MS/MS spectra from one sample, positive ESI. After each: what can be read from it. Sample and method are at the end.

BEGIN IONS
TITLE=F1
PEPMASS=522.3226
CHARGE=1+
505.324 486
504.312 999 C29H46NO4S+ loss of H2O
379.298 798
337.246 434
255.209 418 C19H27+
253.190 372
241.183 418
213.160 468
201.160 398 C15H21+
173.131 522 C13H17+
171.115 408 C13H15+
159.114 623 C12H15+
145.100 761 C11H13+
126.018 755 C5H4NO3+
END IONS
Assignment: Ion formula C29H48NO5S+; adduct and structure open. (p = 0.93). Eluted at 4.9 min.
Ranked candidates for C29H51NO7S [M+H-2H2O]+: CC(CCCC(C)C1CCC2C3C(O)CC4CC(O)CC(O)C4(C)C3CCC12C)C(=O)NCCS(=O)(=O)O, p=0.07; CC(CCCC(C)C1CCC2C3C(O)CC4CC(O)CCC4(C)C3CC(O)C12C)C(=O)NCCS(=O)(=O)O, p=0.04; something else, p=0.89

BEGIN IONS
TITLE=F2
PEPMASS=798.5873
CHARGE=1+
413.265 100 C26H37O4+
408.308 55 C24H42NO4+
392.286 185
391.282 662 C24H39O4+
374.275 242
373.271 928 C24H37O3+
357.272 51
356.264 241
355.261 999 C24H35O2+
338.254 48
337.251 166 C24H33O+
END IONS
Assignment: Ion formula C48H80NO8+; adduct and structure open. This ion alone may not settle the call. (p = 0.97). Eluted at 5.3 min.

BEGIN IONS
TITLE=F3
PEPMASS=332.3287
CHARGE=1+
332.328 701 C23H42N+ (precursor)
241.270 177
240.265 999 C16H34N+ loss of C7H8
END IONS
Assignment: Benzyl-dimethyl-tetradecylammonium, CCCCCCCCCCCCCC[N+](C)(C)Cc1ccccc1 or a close isomer (C23H42N, [M]+). Likely class: Benzene and substituted derivatives. (p = 0.94). Eluted at 6.1 min.
Ranked candidates for C23H42N [M]+: Benzyl-dimethyl-tetradecylammonium, CCCCCCCCCCCCCC[N+](C)(C)Cc1ccccc1, p=0.94; something else, p=0.06

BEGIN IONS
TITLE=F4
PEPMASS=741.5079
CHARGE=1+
372.260 235
371.256 999 C24H35O3+
235.167 128 C15H23O2+
END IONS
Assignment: Putatively 3-Oxochola-4,6-dien-24-oic Acid (C24H34O3, [2M+H]+): CC(CCC(=O)O)C1CCC2C3C=CC4=CC(=O)CCC4(C)C3CCC12C. Compound class: Lipids and lipid-like molecules / Steroids and steroid derivatives. Eluted at 6.1 min.

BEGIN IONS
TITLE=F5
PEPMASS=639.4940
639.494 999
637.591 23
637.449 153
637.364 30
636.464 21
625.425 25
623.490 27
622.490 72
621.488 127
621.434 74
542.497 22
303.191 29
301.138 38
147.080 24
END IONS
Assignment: No confident match or formula. Eluted at 8.3 min.

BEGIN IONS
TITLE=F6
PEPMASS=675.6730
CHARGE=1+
339.346 208
338.338 999 C22H44NO+
322.310 124 C21H40NO+
321.312 367 C22H41O+
303.299 219 C17H39N2O2+
247.231 69
200.950 155
195.169 83
184.169 103 C11H22NO+
149.128 127 C6H17N2O2+
139.106 82
135.115 109 C10H15+
114.089 87
97.097 75
END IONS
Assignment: Ion formula C44H87N2O2+; adduct and structure open. (p = 0.99). Eluted at 8.3 min.

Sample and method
Source given for the study: animalia
Mass spectrometer: maXis
Preparation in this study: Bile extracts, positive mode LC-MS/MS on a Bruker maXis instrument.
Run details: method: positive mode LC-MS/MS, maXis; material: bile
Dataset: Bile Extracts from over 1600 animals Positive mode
